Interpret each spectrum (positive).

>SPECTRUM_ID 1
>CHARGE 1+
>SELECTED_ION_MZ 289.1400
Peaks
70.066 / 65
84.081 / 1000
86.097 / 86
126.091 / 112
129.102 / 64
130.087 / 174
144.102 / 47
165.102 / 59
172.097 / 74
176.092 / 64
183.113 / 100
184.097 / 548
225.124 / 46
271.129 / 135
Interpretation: C12H21N2O6+; most likely C12H20N2O6 as [M+H]+. No structure assigned. Class: Carboxylic acids and derivatives. Estimated probability 0.97. Observed at 470 s.
Assigned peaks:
  271.129 C12H19N2O5+ loss of H2O
  225.124 C11H17N2O3+ loss of CH2O2 + H2O
  184.097 C9H14NO3+
  183.113 C9H15N2O2+
  176.092 C7H14NO4+
  172.097 C8H14NO3+
  165.102 C9H13N2O+
  144.102 C7H14NO2+
  130.087 C6H12NO2+
  129.102 C6H13N2O+
  126.091 C7H12NO+
  86.097 C5H12N+
  84.081 C5H10N+
  70.066 C4H8N+
Possible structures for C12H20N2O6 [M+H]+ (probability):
  CC(=O)NC(CCCCNC(=O)CCC(=O)O)C(=O)O (in silico), p=0.17
  6-acetamido-2-(3-carboxypropanoylamino)hexanoic acid, CC(=O)NCCCCC(NC(=O)CCC(=O)O)C(=O)O (in silico), p=0.04
  not listed, p=0.79

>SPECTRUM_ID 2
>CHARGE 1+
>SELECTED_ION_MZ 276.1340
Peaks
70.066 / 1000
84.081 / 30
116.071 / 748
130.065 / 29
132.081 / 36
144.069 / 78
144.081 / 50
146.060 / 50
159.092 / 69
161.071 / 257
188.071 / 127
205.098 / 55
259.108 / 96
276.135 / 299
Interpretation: C14H18N3O3+; most likely C14H17N3O3 as [M+H]+. No structure assigned. Class: Carboxylic acids and derivatives. Estimated probability 0.86. Observed at 472 s.
Assigned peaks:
  276.135 precursor
  259.108 C14H15N2O3+ loss of NH3
  205.098 C11H13N2O2+ loss of C3H5NO
  188.071 C11H10NO2+ loss of C3H8N2O
  161.071 C9H9N2O+
  159.092 C10H11N2+
  146.060 C9H8NO+
  144.081 C10H10N+
  116.071 C5H10NO2+
  70.066 C4H8N+

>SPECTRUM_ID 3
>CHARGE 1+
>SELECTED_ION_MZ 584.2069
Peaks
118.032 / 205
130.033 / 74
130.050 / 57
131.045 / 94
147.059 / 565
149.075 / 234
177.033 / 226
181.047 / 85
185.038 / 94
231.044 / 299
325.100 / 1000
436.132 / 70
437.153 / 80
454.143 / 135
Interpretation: C21H38N5O10S2+; most likely C21H37N5O10S2 as [M+H]+. No structure assigned. Estimated probability 0.93. Observed at 472 s.
Assigned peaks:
  454.143 C15H28N5O7S2+
  149.075 C5H13N2OS+
  147.059 C5H11N2OS+
  131.045 C4H7N2O3+
  130.050 C5H8NO3+
  130.033 C5H8NOS+
  118.032 C4H8NOS+
Possible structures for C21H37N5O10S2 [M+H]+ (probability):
  CC(C)(CO)C(O)C(=O)NCCC(=O)NCCSSCC(NC(=O)CCC(N)C(=O)O)C(=O)NCC(=O)O (in silico), p=0.23
  not listed, p=0.77

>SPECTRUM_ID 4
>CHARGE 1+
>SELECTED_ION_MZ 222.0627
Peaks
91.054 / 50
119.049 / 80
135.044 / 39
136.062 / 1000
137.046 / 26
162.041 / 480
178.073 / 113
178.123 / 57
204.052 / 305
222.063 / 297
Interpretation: The ion is C8H8N5O3+. Class: Imidazopyrimidines. Estimated probability 0.99. Observed at 473 s.
Assigned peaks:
  222.063 precursor
  204.052 C8H6N5O2+ loss of H2O
  178.073 C7H8N5O+ loss of CO2
  162.041 C6H4N5O+ loss of C2H4O2
  136.062 C5H6N5+ loss of C3H2O3

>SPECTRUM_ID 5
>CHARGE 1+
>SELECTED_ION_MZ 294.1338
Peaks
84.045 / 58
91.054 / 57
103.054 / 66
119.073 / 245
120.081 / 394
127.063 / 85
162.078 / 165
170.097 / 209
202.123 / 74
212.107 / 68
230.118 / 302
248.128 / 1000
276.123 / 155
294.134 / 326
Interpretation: C15H20NO5+; most likely C15H19NO5 as [M+H]+. No structure assigned. Estimated probability 0.93. Observed at 477 s.
Assigned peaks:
  294.134 precursor
  276.123 C15H18NO4+ loss of H2O
  248.128 C14H18NO3+ loss of CH2O2
  230.118 C14H16NO2+ loss of CH2O2 + H2O
  212.107 C14H14NO+ loss of CH6O4
  202.123 C13H16NO+ loss of C2H4O4
  170.097 C12H12N+
  120.081 C8H10N+
  119.073 C8H9N+•
  103.054 C8H7+
  91.054 C7H7+
  84.045 C4H6NO+

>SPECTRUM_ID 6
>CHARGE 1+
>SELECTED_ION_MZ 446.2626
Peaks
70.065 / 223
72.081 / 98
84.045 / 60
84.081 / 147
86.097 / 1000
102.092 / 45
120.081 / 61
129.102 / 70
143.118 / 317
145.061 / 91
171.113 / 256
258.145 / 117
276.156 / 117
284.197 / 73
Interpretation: C19H36N5O7+; most likely C19H35N5O7 as [M+H]+. No structure assigned. Class: Polypeptides. Estimated probability 0.95. Observed at 478 s.
Assigned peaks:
  284.197 C14H26N3O3+
  276.156 C11H22N3O5+
  258.145 C11H20N3O4+
  171.113 C8H15N2O2+
  145.061 C5H9N2O3+
  143.118 C7H15N2O+
  129.102 C6H13N2O+
  120.081 C8H10N+
  102.092 C5H12NO+
  86.097 C5H12N+
  84.081 C5H10N+
  84.045 C4H6NO+
  72.081 C4H10N+
  70.065 C4H8N+

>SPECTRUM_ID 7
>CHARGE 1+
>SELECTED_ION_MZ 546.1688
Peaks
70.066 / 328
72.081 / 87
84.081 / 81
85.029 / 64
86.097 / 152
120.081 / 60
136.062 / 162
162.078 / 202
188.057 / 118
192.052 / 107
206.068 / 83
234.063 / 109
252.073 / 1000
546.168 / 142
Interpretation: C20H28N5O13+; most likely C20H27N5O13 as [M+H]+. No structure assigned. Class: Purine nucleosides. Estimated probability 0.98. Observed at 481 s.
Assigned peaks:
  546.168 precursor
  252.073 C9H10N5O4+
  234.063 C9H8N5O3+
  206.068 C8H8N5O2+
  192.052 C7H6N5O2+
  188.057 C8H6N5O+
  162.078 C7H8N5+
  136.062 C5H6N5+
  120.081 C8H10N+
  86.097 C5H12N+
  85.029 C4H5O2+
  84.081 C5H10N+
  72.081 C4H10N+
  70.066 C4H8N+
Possible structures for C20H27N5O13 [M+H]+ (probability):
  O=C(O)CC(Nc1ncnc2c1ncn2C1OC(CO)C(OC2OC(CO)C(O)C(O)C2O)C1O)C(=O)O (in silico), p=0.08
  O=C(O)CC(Nc1ncnc2c1ncn2C1OC(CO)C(O)C1OC1OC(CO)C(O)C(O)C1O)C(=O)O (in silico), p=0.05
  O=C(O)CC(Nc1ncnc2c1ncn2C1OC(COC2OC(CO)C(O)C(O)C2O)C(O)C1O)C(=O)O (in silico), p=0.05
  not listed, p=0.82

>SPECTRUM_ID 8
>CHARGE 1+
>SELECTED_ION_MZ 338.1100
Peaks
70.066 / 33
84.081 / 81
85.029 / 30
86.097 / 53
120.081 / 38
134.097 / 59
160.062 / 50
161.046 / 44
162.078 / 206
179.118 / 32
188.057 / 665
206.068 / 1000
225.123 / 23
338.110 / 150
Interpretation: C13H16N5O6+; most likely C13H15N5O6 as [M+H]+. No structure assigned. Class: Purine nucleosides. Estimated probability 0.96. Observed at 481 s.
Assigned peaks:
  338.110 precursor
  206.068 C8H8N5O2+
  188.057 C8H6N5O+
  162.078 C7H8N5+
  161.046 C7H5N4O+
  160.062 C7H6N5+
  134.097 C9H12N+
  86.097 C5H12N+
  84.081 C5H10N+
Possible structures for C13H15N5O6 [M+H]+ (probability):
  O=C(O)C=CNc1ncnc2c1ncn2C1OC(CO)C(O)C1O (in silico), p=0.07
  Nc1nc(C=CC(=O)O)nc2c1ncn2C1OC(CO)C(O)C1O (in silico), p=0.04
  not listed, p=0.89

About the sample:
Organism or sample type: Penicillium
Acquired on: Q Exactive
Study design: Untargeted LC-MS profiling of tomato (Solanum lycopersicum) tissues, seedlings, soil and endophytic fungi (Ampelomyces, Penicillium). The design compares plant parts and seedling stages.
Material: fungal Mycelia
Extract: methanol-water (1:1)
Method: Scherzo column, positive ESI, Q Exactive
Time: 24 h
Study: Tomato Endophyte Positive Mode
Tags: Tomato, Endophyte
Repository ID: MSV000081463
